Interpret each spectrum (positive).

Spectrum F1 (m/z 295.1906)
- dominant [> 33 %]: 137.0598 [C8H9O2+]	277.1800 [C17H25O3+]
- intermediate [8–33 %]: 81.0701 [C6H9+]	111.0441 [C6H7O2+]	161.0962 [C11H13O+]	203.1795 [C15H23+]	231.1745 [C16H23O+]	249.1850 [C16H25O2+]	295.1905 [C17H27O4+ precursor]
- minor [≤ 8 %]: 95.0856 [C7H11+]	107.0856	109.0649 [C7H9O+]	121.1012 [C9H13+]	125.0597 [C7H9O2+]	133.1012 [C10H13+]	135.1169 [C10H15+]	147.1169 [C11H15+]	149.0963 [C10H13O+]	163.1118 [C11H15O+]	175.1119 [C12H15O+]	189.0911	213.1639
Identity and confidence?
C17H27O4+; most likely C17H26O4 as [M+H]+. No structure assigned. (p = 0.85). Observed at 9.0 min.

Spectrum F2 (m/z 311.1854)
- dominant [> 33 %]: 101.0598 [C5H9O2+]	129.0547 [C6H9O3+]	233.1538 [C15H21O2+]	261.1488 [C16H21O3+]	279.1593 [C16H23O4+]
- intermediate [8–33 %]: 109.0649 [C7H9O+]	165.1275 [C11H17O+]	191.1069 [C12H15O2+]	223.0963 [C12H15O4+]	251.1645 [C15H23O3+]	311.1850 [C17H27O5+ precursor]
- minor [≤ 8 %]: 95.0856	107.0856	115.0391 [C5H7O3+]	147.1171	177.0911 [C11H13O2+]	178.0987	201.1277	205.0859	219.1019	219.1376 [C14H19O2+]	237.1113
Best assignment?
The ion is C17H27O5+. (p = 0.91). Observed at 9.0 min.

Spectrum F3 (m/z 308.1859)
- dominant [> 33 %]: 193.0861 [C11H13O3+]	291.1594 [C17H23O4+]
- intermediate [8–33 %]: 99.0805 [C6H11O+]	151.0755 [C9H11O2+]	161.0598 [C10H9O2+]	185.0599	201.1276 [C14H17O+]	203.0704	213.1274 [C15H17O+]	231.1386 [C15H19O2+]	273.1488 [C17H21O3+]
- minor [≤ 8 %]: 109.0650 [C7H9O+]	119.0857 [C9H11+]	133.0649 [C9H9O+]	165.0912 [C10H13O2+]	175.0756 [C11H11O2+]	189.0913 [C12H13O2+]	217.0859	241.1227 [C16H17O2+]	277.1473	290.2310	308.1871 [C17H26NO4+ precursor]
Best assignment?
C17H26NO4+; most likely C17H22O4 as [M+NH4]+. No structure assigned. (p = 0.99). Observed at 9.1 min.

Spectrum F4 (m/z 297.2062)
- dominant [> 33 %]: 247.1694 [C16H23O2+]	279.1956 [C17H27O3+]
- intermediate [8–33 %]: 107.0855 [C8H11+]	135.0805 [C9H11O+]	135.1168 [C10H15+]	145.1013 [C11H13+]	149.0962 [C10H13O+]	159.1170 [C12H15+]	163.1118 [C11H15O+]	187.1481 [C14H19+]	191.1067	201.1638 [C15H21+]	205.1588 [C14H21O+]	219.1745 [C15H23O+]	229.1589 [C16H21O+]	261.1851 [C17H25O2+]
- minor [≤ 8 %]: 93.0700 [C7H9+]	95.0856 [C7H11+]	121.0648 [C8H9O+]	121.1012 [C9H13+]	133.1012 [C10H13+]	193.1223 [C12H17O2+]
Best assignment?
The ion is C17H29O4+. (p = 1.00). Observed at 8.9 min.

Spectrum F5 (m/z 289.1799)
- dominant [> 33 %]: 149.0599 [C9H9O2+]	271.1695 [C18H23O2+]	289.1800 [C18H25O3+ precursor]
- intermediate [8–33 %]: 109.0649 [C7H9O+]	111.0441 [C6H7O2+]	115.0755 [C6H11O2+]	121.1012 [C9H13+]	129.0547 [C6H9O3+]	143.0704 [C7H11O3+]	147.0806 [C10H11O+]	149.0961 [C10H13O+]	151.0756 [C9H11O2+]	161.0812	165.0912 [C10H13O2+]	177.0912 [C11H13O2+]	189.1276 [C13H17O+]	191.1068 [C12H15O2+]	229.1591 [C16H21O+]
- minor [≤ 8 %]: 93.0700 [C7H9+]	129.0910 [C7H13O2+]	192.1145	221.1540 [C14H21O2+]
What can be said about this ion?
The ion is C18H25O3+. (p = 1.00). Observed at 9.1 min.

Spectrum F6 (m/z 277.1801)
- dominant [> 33 %]: 137.0598 [C8H9O2+]
- intermediate [8–33 %]: 81.0701 [C6H9+]	111.0441 [C6H7O2+]	277.1803 [C17H25O3+ precursor]
- minor [≤ 8 %]: 79.0544	93.0700	95.0856 [C7H11+]	107.0856	109.0648 [C7H9O+]	121.1012	125.0597	133.1013	135.1169 [C10H15+]	147.1169 [C11H15+]	149.0963 [C10H13O+]	161.0962 [C11H13O+]	163.1118	175.1118 [C12H15O+]	203.1796 [C15H23+]	213.1638	231.1745 [C16H23O+]	249.1851
Identity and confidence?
The ion is C17H25O3+. (p = 1.00). Observed at 9.0 min.

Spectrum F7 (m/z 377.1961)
- dominant [> 33 %]: 81.0701 [C6H9+]	93.0700 [C7H9+]	95.0857 [C7H11+]	105.0700 [C8H9+]	107.0855 [C8H11+]	119.0856 [C9H11+]	121.1013 [C9H13+]	133.1013 [C10H13+]	135.0806 [C9H11O+]	145.1014 [C11H13+]	149.0964 [C10H13O+]	157.1014 [C12H13+]	229.0865 [C14H13O3+]	267.1382 [C18H19O2+]	285.1489 [C18H21O3+]	299.1642 [C19H23O3+]	317.1753 [C19H25O4+]	327.1592 [C20H23O4+]	327.1984	345.1678	359.1853 [C21H27O5+]	377.1949 [C21H29O6+ precursor]
Annotation?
The ion is C21H29O6+. (p = 1.00). Observed at 9.0 min.

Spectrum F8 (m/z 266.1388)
- dominant [> 33 %]: 189.0911 [C12H13O2+]
- intermediate [8–33 %]: 129.0699 [C10H9+]	235.0967 [C13H15O4+]	249.1124 [C14H17O4+]
- minor [≤ 8 %]: 157.0649	185.0602	210.1207	217.0875	231.1381	234.1196	248.1732	253.1073	266.1404 [C14H20NO4+ precursor]
What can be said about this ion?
The ion is C14H20NO4+. (p = 1.00). Observed at 9.0 min.

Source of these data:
Source given for the study: environmental samples
Instrument: Q Exactive
Study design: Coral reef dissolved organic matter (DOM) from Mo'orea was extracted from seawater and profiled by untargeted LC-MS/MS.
Setting: coral reef, Mo'orea
Method: Q Exactive LC-MS/MS, PPL extract
Material: seawater DOM (PPL extract)
Study: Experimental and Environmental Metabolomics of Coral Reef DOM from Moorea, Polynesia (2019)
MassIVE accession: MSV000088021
